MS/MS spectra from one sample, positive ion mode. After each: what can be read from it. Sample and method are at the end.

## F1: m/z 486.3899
101.107   4; 102.066   5 "C3H8N3O+"; 129.101   22 "C6H13N2O+"; 130.085   74 "C6H12NO2+"; 131.089   4; 133.086   5; 147.112   100 "C6H15N2O2+"; 148.115   9; 260.196   6; 294.280   11 "C19H36NO+"; 312.289   50 "C19H38NO2+"; 313.291   10; 340.285   5 "C20H38NO3+"; 486.389   65 "C26H52N3O5+ precursor"
Call: Likely formula C26H51N3O5 ([M+H]+, ion C26H52N3O5+). Likely class: Polypeptides. Eluted at 8.8 min.
Candidates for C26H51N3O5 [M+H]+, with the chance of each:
CCCCCCCCCCCC(O)CC(=O)NC(C(=O)NC(CCCCN)C(=O)O)C(C)CC (in silico) (0.09)
CCCCCCCCCCCC(O)CC(=O)NC(CC(C)C)C(=O)NC(CCCCN)C(=O)O (in silico) (0.04)
other (0.87)

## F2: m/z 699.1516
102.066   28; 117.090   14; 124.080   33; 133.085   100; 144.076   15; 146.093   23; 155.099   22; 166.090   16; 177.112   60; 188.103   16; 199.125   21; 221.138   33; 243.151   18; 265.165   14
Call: No confident match or formula. Eluted at 7.3 min.

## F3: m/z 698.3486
102.066   2 "C3H8N3O+"; 124.080   2; 133.085   4; 177.112   2; 263.139   5; 287.176   2; 309.158   1; 315.170   2; 408.226   4; 454.232   3; 551.284   21; 552.287   6; 695.343   2; 698.351   100
Call: Likely formula C37H49N5O7 ([M+Na]+, ion C37H49N5NaO7+). Likely class: Peptidomimetics. This ion alone may not settle the call. Eluted at 9.0 min.

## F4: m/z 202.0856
115.052   17 "C9H7+"; 117.056   100; 118.064   68 "C8H8N+"; 128.061   38; 129.069   68 "C10H9+"; 130.065   35 "C9H8N+"; 132.079   12 "C9H10N+"; 143.072   34; 146.060   30 "C9H8NO+"; 154.065   29 "C11H8N+"; 155.061   13; 156.080   69 "C11H10N+"; 157.087   19; 158.096   16 "C11H12N+"
Call: Composition C12H12NO2+; not identified further. Likely class: Indoles and derivatives. Eluted at 2.9 min.

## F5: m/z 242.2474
95.084   100 "C7H11+"; 96.087   5; 97.100   6 "C7H13+"; 98.095   8 "C6H12N+"; 109.100   37 "C8H13+"; 120.079   3; 123.116   10 "C9H15+"; 128.142   3; 224.237   53 "C15H30N+"; 225.241   8
Call: Composition C15H32NO+; not identified further. Eluted at 8.5 min.

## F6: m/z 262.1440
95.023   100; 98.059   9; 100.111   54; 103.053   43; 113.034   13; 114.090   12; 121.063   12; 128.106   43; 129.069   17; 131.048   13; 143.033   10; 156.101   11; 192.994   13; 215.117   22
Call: No annotation. Eluted at 4.2 min.

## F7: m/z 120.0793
95.049   13; 102.045   7; 103.053   100 "C8H7+"; 104.056   13; 105.044   19; 118.064   8; 120.080   20 "C8H10N+ precursor"
Call: Composition C8H10N+; not identified further. Possibly formed in the source. Eluted at 4.5 min.

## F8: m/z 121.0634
95.047   25 "C6H7O+"; 98.051   5; 102.046   31; 102.067   3; 103.052   100 "C8H7+"; 104.056   10; 105.043   23
Call: Composition C8H9O+; not identified further. Eluted at 4.3 min.

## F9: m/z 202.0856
115.053   24 "C9H7+"; 117.056   100; 118.064   76 "C8H8N+"; 127.054   22 "C10H7+"; 128.060   30; 129.069   61 "C10H9+"; 130.064   48 "C9H8N+"; 132.079   19 "C9H10N+"; 142.063   17 "C10H8N+"; 143.072   49; 154.064   83 "C11H8N+"; 155.062   20; 156.080   75 "C11H10N+"; 157.087   16
Call: Composition C12H12NO2+; not identified further. Likely class: Indoles and derivatives. Eluted at 2.5 min.

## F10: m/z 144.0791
102.047   22; 103.051   18; 105.044   11; 115.053   45 "C9H7+"; 117.058   52; 118.064   25; 119.066   19; 127.053   27 "C10H7+"; 128.060   26; 129.043   12; 130.064   21 "C9H8N+"; 131.070   25; 142.066   11; 144.079   100 "C10H10N+ precursor"
Call: Composition C10H10N+; not identified further. Eluted at 3.0 min.

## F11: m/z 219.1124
117.056   90; 118.064   73 "C8H8N+"; 128.061   23; 129.069   59 "C10H9+"; 130.065   55 "C9H8N+"; 132.080   23 "C9H10N+"; 143.072   51; 144.080   100 "C10H10N+"; 146.059   50 "C9H8NO+"; 146.096   17 "C10H12N+"; 156.080   90 "C11H10N+"; 157.086   18; 158.096   25 "C11H12N+"; 184.075   18 "C12H10NO+"
Call: Likely formula C12H14N2O2 ([M+H]+, ion C12H15N2O2+). Likely class: Indoles and derivatives. Eluted at 3.0 min.

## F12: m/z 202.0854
115.052   19 "C9H7+"; 117.056   100; 118.064   71 "C8H8N+"; 128.061   35; 129.069   65 "C10H9+"; 130.065   41 "C9H8N+"; 132.079   15 "C9H10N+"; 142.064   17 "C10H8N+"; 143.072   33; 146.059   27 "C9H8NO+"; 154.065   25 "C11H8N+"; 156.081   76 "C11H10N+"; 157.087   18; 158.096   14 "C11H12N+"
Call: Composition C12H12NO2+; not identified further. Likely class: Indoles and derivatives. Eluted at 3.0 min.

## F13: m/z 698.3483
102.066   7 "C3H8N3O+"; 117.090   5 "C6H13O2+"; 124.080   6; 133.085   13; 144.076   3; 146.093   4; 155.099   2; 177.112   6; 263.138   2; 408.225   5; 454.232   4; 551.284   24; 552.288   7; 698.350   100 "C37H49N5NaO7+ precursor"
Call: Likely formula C37H49N5O7 ([M+Na]+, ion C37H49N5NaO7+). Likely class: Peptidomimetics. This ion alone may not settle the call. Eluted at 9.0 min.

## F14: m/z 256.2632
95.084   100 "C7H11+"; 96.087   8; 97.100   12 "C7H13+"; 98.097   8 "C6H12N+"; 109.100   17 "C8H13+"; 123.116   6 "C9H15+"; 238.253   30 "C16H32N+"; 239.257   5
Call: Likely formula C16H33NO ([M+H]+, ion C16H34NO+). Eluted at 9.0 min.

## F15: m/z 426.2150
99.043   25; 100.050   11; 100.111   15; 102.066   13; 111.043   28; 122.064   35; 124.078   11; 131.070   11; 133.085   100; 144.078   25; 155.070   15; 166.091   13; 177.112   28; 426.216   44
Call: No annotation. Eluted at 5.5 min.

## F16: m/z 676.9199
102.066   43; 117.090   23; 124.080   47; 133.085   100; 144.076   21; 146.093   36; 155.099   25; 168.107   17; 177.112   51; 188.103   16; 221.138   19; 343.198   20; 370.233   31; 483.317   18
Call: Not annotated. Eluted at 8.6 min.

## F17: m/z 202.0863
115.053   19 "C9H7+"; 117.056   100; 118.064   81 "C8H8N+"; 127.053   29 "C10H7+"; 128.061   37; 129.069   74 "C10H9+"; 130.064   55 "C9H8N+"; 143.072   57; 146.060   27 "C9H8NO+"; 154.064   87 "C11H8N+"; 155.062   36; 156.080   78 "C11H10N+"; 157.085   28; 158.097   15 "C11H12N+"
Call: Composition C12H12NO2+; not identified further. Likely class: Indoles and derivatives. Eluted at 2.5 min.

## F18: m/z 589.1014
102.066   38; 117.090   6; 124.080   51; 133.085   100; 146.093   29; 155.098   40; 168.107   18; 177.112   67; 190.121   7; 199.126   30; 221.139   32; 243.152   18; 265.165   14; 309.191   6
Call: Unassigned. Eluted at 7.1 min.

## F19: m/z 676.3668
202.086   6 "C12H12NO2+"; 217.133   10 "C13H17N2O+"; 263.139   100; 264.142   16; 287.175   8; 315.170   16; 362.207   9; 414.239   4; 432.249   3; 464.218   14 "C26H30N3O5+"; 465.220   4; 577.301   5 "C32H41N4O6+"; 648.374   5 "C36H50N5O6+"; 676.369   13 "C37H50N5O7+ precursor"
Call: Likely formula C37H49N5O7 ([M+H]+, ion C37H50N5O7+). Likely class: Peptidomimetics. Eluted at 9.0 min.

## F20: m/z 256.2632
95.084   100 "C7H11+"; 96.087   8; 97.101   33 "C7H13+"; 98.094   10 "C6H12N+"; 105.044   4; 109.101   43 "C8H13+"; 110.102   6; 123.117   10 "C9H15+"; 124.123   4; 126.127   9 "C8H16N+"; 137.132   6 "C10H17+"; 180.065   5; 238.252   65 "C16H32N+"; 239.255   14
Call: Likely formula C16H33NO ([M+H]+, ion C16H34NO+). Eluted at 9.0 min.

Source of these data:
Organism or sample type: Photorhabdus or Xenorhabdus
Instrument: impact
Study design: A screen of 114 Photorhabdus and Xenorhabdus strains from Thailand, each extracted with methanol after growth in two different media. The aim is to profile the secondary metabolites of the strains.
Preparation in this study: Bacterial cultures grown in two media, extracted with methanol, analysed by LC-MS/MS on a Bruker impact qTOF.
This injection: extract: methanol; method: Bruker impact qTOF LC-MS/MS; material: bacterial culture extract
Project: PhotoXeno Thai screen
Accession: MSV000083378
